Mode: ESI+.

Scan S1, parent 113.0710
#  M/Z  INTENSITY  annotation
1  54.034  1090  C3H4N+ (loss of C2H5NO)
2  68.050  198
3  69.034  289
4  70.065  325
5  71.060  207
6  83.060  10000  C4H7N2+ (loss of CH2O)
7  84.064  509
8  85.076  105
9  86.060  113
10  89.002  113
11  95.060  355
12  96.081  182
13  113.071  706  C5H9N2O+ precursor
Assignment: The ion is C5H9N2O+. It comes off at 613 s.
Ranked candidates for C5H8N2O [M+H]+: 2H-pyrimidin-1-ylmethanol, OCN1C=CC=NC1 24%; N#CCCN1COC1 (in silico) 3%; not listed 73%

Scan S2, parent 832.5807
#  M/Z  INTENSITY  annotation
1  59.049  241
2  67.054  490
3  69.070  290
4  71.073  595
5  71.086  569  C5H11+
6  79.054  303  C6H7+
7  81.070  696  C6H9+
8  83.086  279  C6H11+
9  85.101  388
10  86.096  6460  C5H12N+
11  87.100  326
12  89.060  367
13  91.054  612  C7H7+
14  93.070  312  C7H9+
15  95.086  815  C7H11+
16  97.101  248  C7H13+
17  105.070  350  C8H9+
18  109.101  347  C8H13+
19  119.086  407  C9H11+
20  125.000  285
21  133.101  239  C10H13+
22  146.982  10000  C2H5NaO4P+
23  147.985  210
24  184.073  4441
25  185.077  185
26  188.009  343
27  341.305  731  C21H41O3+
28  489.238  312  C25H39NaO6P+
29  627.533  385
30  648.504  685
31  649.516  5254
32  650.519  1917
33  772.495  428
34  773.508  3398  C43H75NaO8P+ (loss of C3H9N)
35  774.511  1268
36  832.582  3770  C46H84NNaO8P+ precursor
Assignment: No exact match. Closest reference: PC 36:4 ([M+Na]+ 804.5514), shifted by +28.0313 (+C2H4). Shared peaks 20, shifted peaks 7. So [M+Na]+ of C46H84NO8P. The formula is firmer than the structure. It comes off at 579 s.

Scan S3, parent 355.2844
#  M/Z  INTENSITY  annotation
1  55.055  396  C4H7+
2  57.034  294  C3H5O+
3  57.070  4917  C4H9+
4  58.074  205
5  59.050  115
6  67.054  1294  C5H7+
7  69.070  1220  C5H9+
8  71.086  4436  C5H11+
9  72.081  318
10  72.089  259
11  81.070  2354  C6H9+
12  83.086  2229  C6H11+
13  85.101  2761  C6H13+
14  89.060  334
15  95.086  3735  C7H11+
16  96.089  247
17  97.101  1272  C7H13+
18  99.117  132
19  109.101  1938  C8H13+
20  111.117  361  C8H15+
21  123.117  969  C9H15+
22  125.133  120
23  137.132  519  C10H17+
24  165.164  116
25  184.074  801
26  218.868  117
27  239.237  2041  C16H31O+
28  240.241  320
29  262.253  126
30  277.216  305  C18H29O2+ (loss of C3H10O2)
31  295.227  217  C18H31O3+ (loss of C3H8O)
32  308.900  1343
33  309.900  232
34  313.328  310
35  331.916  265
36  355.284  10000  C21H39O4+ precursor
Assignment: The ion is C21H39O4+. It comes off at 554 s.

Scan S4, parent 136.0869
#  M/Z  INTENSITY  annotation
1  54.034  425  C3H4N+ (loss of C4H6N2)
2  55.029  72
3  55.042  229
4  67.029  110  C3H3N2+ (loss of C4H7N)
5  68.050  533  C4H6N+ (loss of C3H4N2)
6  69.045  109  C3H5N2+ (loss of C4H5N)
7  70.065  62
8  79.054  58
9  81.045  194  C4H5N2+ (loss of C3H5N)
10  81.070  81
11  82.065  72
12  83.060  167  C4H7N2+ (loss of C3H3N)
13  84.055  50
14  91.054  594
15  93.045  705  C5H5N2+ (loss of C2H5N)
16  93.070  103
17  94.053  666  C5H6N2+•
18  94.065  169  C6H8N+ (loss of CH2N2)
19  95.060  2010  C5H7N2+ (loss of C2H3N)
20  95.085  63
21  96.056  922  C4H6N3+ (loss of C3H4)
22  96.068  1162
23  97.064  69
24  107.049  52
25  107.060  103  C6H7N2+ (loss of CH3N)
26  107.086  57
27  108.056  280  C5H6N3+ (loss of C2H4)
28  108.068  302  C6H8N2+•
29  108.081  72
30  109.076  2092  C6H9N2+ (loss of HCN)
31  110.071  491  C5H8N3+ (loss of C2H2)
32  118.065  91
33  119.061  293  C7H7N2+ (loss of NH3)
34  120.056  237  C6H6N3+ (loss of CH4)
35  134.071  1077
36  136.087  10000  C7H10N3+ precursor
Assignment: The ion is C7H10N3+. It comes off at 589 s.

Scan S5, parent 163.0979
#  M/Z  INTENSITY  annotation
1  54.034  3286  C3H4N+
2  68.050  173
3  80.037  265
4  81.045  4473  C4H5N2+ (loss of C4H6N2)
5  82.053  5000
6  83.056  157
7  83.061  159
8  93.070  119
9  95.060  461  C5H7N2+ (loss of C3H4N2)
10  98.071  280
11  107.086  164
12  113.964  152
13  120.056  237
14  121.064  1656  C6H7N3+•
15  121.076  264
16  122.071  8481  C6H8N3+ (loss of C2H3N)
17  123.044  213
18  123.055  450
19  123.079  6704  C6H9N3+•
20  124.082  342
21  135.104  229
22  136.087  1591  C7H10N3+ (loss of HCN)
23  140.082  2325
24  141.085  143
25  144.066  139
26  146.081  134
27  147.092  217
28  154.990  124
29  163.098  10000  C8H11N4+ precursor
Assignment: The ion is C8H11N4+. It comes off at 580 s.

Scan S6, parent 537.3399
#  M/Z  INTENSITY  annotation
1  57.034  71
2  59.050  63
3  67.054  87
4  69.070  102
5  81.070  111
6  83.010  51
7  83.086  131  C6H11+
8  89.060  91
9  93.070  53
10  95.085  141  C7H11+
11  97.101  89
12  109.101  85
13  121.101  66
14  135.116  56
15  159.065  329  C7H11O4+
16  173.081  88
17  181.047  211  C7H10NaO4+
18  264.268  55
19  309.280  70
20  361.310  85
21  365.268  108
22  379.282  720  C21H40NaO4+
23  380.284  120
24  381.300  126  C23H41O4+
25  395.316  396  C24H43O4+
26  396.319  81
27  403.283  137  C23H40NaO4+
28  417.298  464  C24H42NaO4+
29  418.300  87
30  463.303  487  C25H44NaO6+ (loss of C3H6O2)
31  464.307  88
32  477.319  2871  C26H46NaO6+ (loss of C2H4O2)
33  478.322  656
34  537.340  10000  C28H50NaO8+ precursor
Assignment: Ion C28H50NaO8+, likely [M+Na]+ of C28H50O8; structure open. It comes off at 548 s.

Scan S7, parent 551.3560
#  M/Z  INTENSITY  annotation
1  57.070  55
2  67.054  57
3  69.070  106
4  71.086  58
5  81.070  107
6  83.010  62
7  83.086  142  C6H11+
8  95.085  143  C7H11+
9  97.101  128
10  109.101  91
11  121.101  57
12  159.065  317  C7H11O4+
13  181.047  278  C7H10NaO4+
14  293.284  142  C20H37O+
15  333.276  79
16  393.298  795  C22H42NaO4+
17  394.301  169
18  409.331  511  C25H45O4+
19  410.335  107
20  431.314  594  C25H44NaO4+
21  432.316  154
22  491.334  3469  C27H48NaO6+ (loss of C2H4O2)
23  492.338  850
24  551.356  10000  C29H52NaO8+ precursor
Assignment: Ion C29H52NaO8+, likely [M+Na]+ of C29H52O8; structure open. It comes off at 560 s.

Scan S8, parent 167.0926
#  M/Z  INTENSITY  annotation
1  56.050  104
2  57.034  125
3  59.061  194
4  70.065  107
5  75.044  111
6  83.060  1050  C4H7N2+ (loss of C3H4N2O)
7  84.044  231
8  84.056  105
9  84.064  122
10  85.076  161
11  98.071  116
12  107.060  192
13  109.076  329
14  111.092  116
15  120.081  198
16  122.072  120
17  124.087  4673  C6H10N3+ (loss of HNCO)
18  125.082  10000  C5H9N4+ (loss of C2H2O)
19  125.972  181
20  126.066  394
21  126.078  143
22  126.086  413
23  126.102  223
24  127.050  109
25  148.087  230
26  149.082  118
27  150.103  264
28  167.092  1455  C7H11N4O+ precursor
Assignment: Ion C7H11N4O+, likely [M+H]+ of C7H10N4O; structure open. Class: Organonitrogen compounds. It comes off at 604 s.
Ranked candidates for C7H10N4O [M+H]+: CC(=O)Nc1nc(C)nc(C)n1 (in silico) 6%; CC(=O)Nc1nnc(C)c(C)n1 (in silico) 5%; N-[6-(methylamino)pyrimidin-4-yl]acetamide, CNc1cc(NC(C)=O)ncn1 4%; not listed 85%

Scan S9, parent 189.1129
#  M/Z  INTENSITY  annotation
1  66.034  693  C4H4N+
2  67.029  2834  C3H3N2+
3  80.050  602  C5H6N+
4  81.045  335
5  105.953  293
6  106.053  1092  C6H6N2+•
7  106.905  750
8  107.060  6011  C6H7N2+ (loss of C4H6N2)
9  108.056  860  C5H6N3+ (loss of C5H7N)
10  118.949  275
11  119.957  347
12  120.965  396
13  121.965  322
14  121.974  417
15  122.072  499  C6H8N3+ (loss of C4H5N)
16  123.964  3547
17  124.087  328
18  130.065  379
19  136.960  283
20  143.981  321
21  144.989  244
22  146.071  266
23  146.980  3804
24  147.066  1255  C7H7N4+ (loss of C3H6)
25  147.079  1774  C8H9N3+•
26  147.931  586
27  148.087  10000  C8H10N3+ (loss of C2H3N)
28  149.024  1765
29  149.082  7031  C7H9N4+ (loss of C3H4)
30  150.090  327
31  161.082  419  C8H9N4+ (loss of C2H4)
32  163.098  260
33  165.962  253
34  172.087  455  C10H10N3+ (loss of NH3)
35  173.082  465  C9H9N4+ (loss of CH4)
36  189.114  5674  C10H13N4+ precursor
Assignment: The ion is C10H13N4+. It comes off at 609 s.

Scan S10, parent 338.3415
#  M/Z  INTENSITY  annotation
1  55.055  1085  C4H7+
2  57.070  2576  C4H9+
3  67.054  836  C5H7+
4  69.070  3191  C5H9+
5  71.086  1980  C5H11+
6  81.070  2128  C6H9+
7  83.086  4197  C6H11+
8  85.101  1140  C6H13+
9  86.060  540  C4H8NO+
10  93.070  678  C7H9+
11  95.086  2478  C7H11+
12  97.065  1057  C6H9O+
13  97.101  4143  C7H13+
14  100.076  1193  C5H10NO+
15  107.086  783  C8H11+
16  109.101  1776  C8H13+
17  111.081  1046  C7H11O+
18  111.117  1978  C8H15+
19  114.091  1398  C6H12NO+
20  121.101  1576  C9H13+
21  123.117  818  C9H15+
22  125.096  754  C8H13O+
23  125.133  664  C9H17+
24  128.107  950  C7H14NO+
25  135.117  1912  C10H15+
26  137.133  576  C10H17+
27  139.112  541  C9H15O+
28  142.123  608  C8H16NO+
29  149.133  1351  C11H17+
30  163.148  792  C12H19+
31  177.164  502  C13H21+
32  303.305  2114  C22H39+ (loss of H2O + NH3)
33  304.309  417
34  321.315  2876  C22H41O+ (loss of NH3)
35  322.318  620
36  338.342  10000  C22H44NO+ precursor
Assignment: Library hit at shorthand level: FA 22:1 amide | C22H43NO | [M+H]+. Belongs to fatty acid amide. It comes off at 567 s.

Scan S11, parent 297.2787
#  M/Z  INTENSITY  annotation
1  55.055  2285  C4H7+
2  57.070  6113  C4H9+
3  67.054  2644  C5H7+
4  69.070  7300  C5H9+
5  71.086  4617  C5H11+
6  81.070  6440  C6H9+
7  83.086  7661  C6H11+
8  85.101  2786  C6H13+
9  93.070  2939  C7H9+
10  95.086  6772  C7H11+
11  97.065  2908  C6H9O+
12  97.101  7285  C7H13+
13  107.086  3879  C8H11+
14  109.101  4346  C8H13+
15  111.081  2488  C7H11O+
16  111.117  3926  C8H15+
17  121.101  6719  C9H13+
18  123.117  2238  C9H15+
19  125.096  2062  C8H13O+
20  125.133  1285  C9H17+
21  135.117  7646  C10H15+
22  137.133  1179  C10H17+
23  139.112  1842  C9H15O+
24  149.133  5386  C11H17+
25  151.148  1128  C11H19+
26  153.127  1298  C10H17O+
27  163.148  3379  C12H19+
28  167.143  1119  C11H19O+
29  177.164  2175
30  191.179  1801
31  247.242  10000  C18H31+ (loss of CH6O2)
32  248.246  1848
33  256.263  1289
34  265.253  7568  C18H33O+ (loss of CH4O)
35  266.256  1545
36  297.279  1652  C19H37O2+ precursor
Assignment: The ion is C19H37O2+. Class: Fatty Acyls. It comes off at 545 s.

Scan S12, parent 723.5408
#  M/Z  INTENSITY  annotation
1  55.055  111
2  56.050  118
3  59.049  214
4  67.054  170
5  69.070  145
6  71.073  435
7  81.070  226
8  83.086  119
9  86.096  5679  C5H12N+
10  87.100  186
11  89.060  357
12  95.086  239
13  109.101  101
14  133.086  145
15  146.982  5107  C2H5NaO4P+
16  184.073  146
17  188.009  126
18  262.253  186
19  280.263  315
20  361.273  155
21  500.483  516  C34H62NO+
22  501.485  160
23  518.493  207
24  540.476  10000
25  541.479  3091
26  664.467  6909  C36H68NNaO6P+ (loss of C3H9N)
27  665.471  2167
28  723.541  4241  C39H77N2NaO6P+ precursor
Assignment: Lipid SM 34:2;O2 (C39H77N2O6P, [M+Na]+); chains and positions are not fixed. It comes off at 544 s.

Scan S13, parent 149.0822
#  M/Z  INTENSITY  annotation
1  66.034  760  C4H4N+ (loss of C3H5N3)
2  67.029  10000  C3H3N2+ (loss of C4H6N2)
3  68.033  410
4  68.050  749  C4H6N+ (loss of C3H3N3)
5  80.050  124
6  81.045  132
7  85.040  143
8  93.070  146
9  105.070  382
10  107.060  2264  C6H7N2+ (loss of CH2N2)
11  108.057  484
12  108.068  1788  C6H8N2+•
13  109.023  172
14  109.076  845  C6H9N2+ (loss of CN2)
15  110.084  557
16  121.076  143
17  122.071  869  C6H8N3+ (loss of HCN)
18  123.092  149
19  123.964  403
20  124.968  291
21  133.076  287
22  140.082  210
23  146.981  279
24  149.082  5835  C7H9N4+ precursor
Assignment: The ion is C7H9N4+. It comes off at 606 s.

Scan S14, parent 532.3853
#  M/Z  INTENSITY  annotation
1  55.055  194
2  57.034  2008  C3H5O+
3  57.070  249
4  61.029  174
5  67.054  332
6  69.070  522  C5H9+
7  71.086  155
8  75.044  129
9  81.070  613  C6H9+
10  83.086  707  C6H11+
11  93.070  125
12  95.086  793  C7H11+
13  97.101  595  C7H13+
14  107.086  118
15  109.101  545  C8H13+
16  111.117  302
17  117.055  426  C5H9O3+
18  121.101  402  C9H13+
19  123.117  231
20  131.071  141
21  135.117  355
22  137.132  107
23  149.133  179
24  159.065  10000  C7H11O4+
25  160.069  476
26  173.081  8159  C8H13O4+
27  174.084  589
28  261.258  120
29  265.253  476  C18H33O+
30  279.268  438  C19H35O+
31  381.300  2524  C23H41O4+
32  382.304  528
33  395.316  5435  C24H43O4+
34  396.319  1102
35  455.338  278
Assignment: Ion C28H54NO8+, likely [M+NH4]+ of C28H50O8; structure open. Another ion of the same compound would help confirm this. It comes off at 547 s.

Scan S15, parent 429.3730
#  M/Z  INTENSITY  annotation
1  57.070  1083  C4H9+
2  69.070  320
3  71.086  992  C5H11+
4  81.070  381
5  83.085  326
6  85.101  587  C6H13+
7  95.086  420  C7H11+
8  97.101  226
9  109.101  247
10  123.117  166
11  137.096  153
12  149.096  688  C10H13O+
13  163.112  1569  C11H15O+
14  164.083  902
15  164.115  152
16  165.091  10000  C10H13O2+
17  166.094  1010
18  175.112  515  C12H15O+
19  177.091  887  C11H13O2+
20  179.107  180
21  187.112  167
22  189.127  215
23  191.107  955  C12H15O2+
24  192.111  154
25  201.127  275
26  205.122  1313  C13H17O2+
27  206.126  168
28  215.143  193
29  219.138  604  C14H19O2+
30  233.154  293
31  247.170  146
32  289.216  165
33  303.232  149
34  401.340  226
35  411.361  142
36  429.372  4482  C29H49O2+ precursor
Assignment: The ion is C29H49O2+. Class: Prenol lipids. It comes off at 610 s.

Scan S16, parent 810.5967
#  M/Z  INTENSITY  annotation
1  60.081  233
2  71.073  102
3  81.070  107
4  86.096  1448  C5H12N+
5  87.100  116
6  95.086  104
7  125.000  416  C2H6O4P+
8  146.982  1125
9  184.073  10000  C5H15NO4P+
10  185.077  540
11  186.078  159
12  604.538  104
13  626.519  319
14  750.512  253
15  810.596  293  C46H85NO8P+ precursor
Assignment: Ion C46H85NO8P+, likely [M+H]+ of C46H84NO8P; structure open. Class: Glycerophospholipids. It comes off at 545 s.

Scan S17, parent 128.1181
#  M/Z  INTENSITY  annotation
1  55.055  436  C4H7+ (loss of C2H7N3)
2  56.050  322
3  58.065  1095  C3H8N+ (loss of C3H6N2)
4  59.061  2546  C2H7N2+ (loss of C4H7N)
5  60.045  952
6  68.050  393
7  70.065  3923  C4H8N+ (loss of C2H6N2)
8  72.044  332
9  72.081  275
10  81.045  1191
11  82.065  7871  C5H8N+ (loss of CH6N2)
12  83.060  726  C4H7N2+ (loss of C2H7N)
13  83.068  522
14  84.044  464
15  84.081  497  C5H10N+ (loss of CH4N2)
16  85.040  503
17  85.076  2330  C4H9N2+ (loss of C2H5N)
18  86.060  1750
19  86.071  312
20  86.096  510  C5H12N+ (loss of CH2N2)
21  87.055  446
22  87.092  534  C4H11N2+ (loss of C2H3N)
23  88.076  474
24  97.076  435  C5H9N2+ (loss of CH5N)
25  99.055  379
26  100.076  2688
27  100.086  533  C4H10N3+ (loss of C2H4)
28  109.076  330
29  110.060  380
30  110.096  521
31  111.055  350
32  111.092  10000  C6H11N2+ (loss of NH3)
33  112.063  268
34  112.095  739
35  123.092  327
36  128.118  2700  C6H14N3+ precursor
Assignment: The ion is C6H14N3+. It comes off at 602 s.

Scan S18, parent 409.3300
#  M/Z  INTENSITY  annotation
1  55.055  1528  C4H7+
2  57.034  365  C3H5O+
3  57.070  1228  C4H9+
4  67.054  1721  C5H7+
5  69.070  3547  C5H9+
6  71.049  194  C4H7O+
7  71.086  851  C5H11+
8  79.054  294  C6H7+
9  81.070  2810  C6H9+
10  83.086  3320  C6H11+
11  84.089  261
12  85.065  288  C5H9O+
13  85.101  551  C6H13+
14  86.096  187
15  93.070  527  C7H9+
16  95.086  3438  C7H11+
17  96.089  186
18  97.101  2832  C7H13+
19  99.081  182  C6H11O+
20  107.086  499  C8H11+
21  109.101  1997  C8H13+
22  111.080  184  C7H11O+
23  111.117  1000  C8H15+
24  117.055  246  C5H9O3+
25  121.101  1226  C9H13+
26  123.117  842  C9H15+
27  125.133  217  C9H17+
28  135.117  993  C10H15+
29  137.133  316  C10H17+
30  149.132  483  C11H17+
31  163.148  249  C12H19+
32  184.074  519  C9H12O4+•
33  275.274  630  C20H35+
34  293.284  1622  C20H37O+
35  294.288  343
36  409.331  10000  C25H45O4+ precursor
Assignment: The ion is C25H45O4+. It comes off at 561 s.

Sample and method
Sample origin: Baboon
Mass spectrometer: Q Exactive
Preparation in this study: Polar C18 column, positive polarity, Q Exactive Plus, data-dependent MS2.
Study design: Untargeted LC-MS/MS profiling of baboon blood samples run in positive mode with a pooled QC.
Sample: material: blood; method: Polar C18, positive polarity, Q Exactive Plus, ddMS2
Project: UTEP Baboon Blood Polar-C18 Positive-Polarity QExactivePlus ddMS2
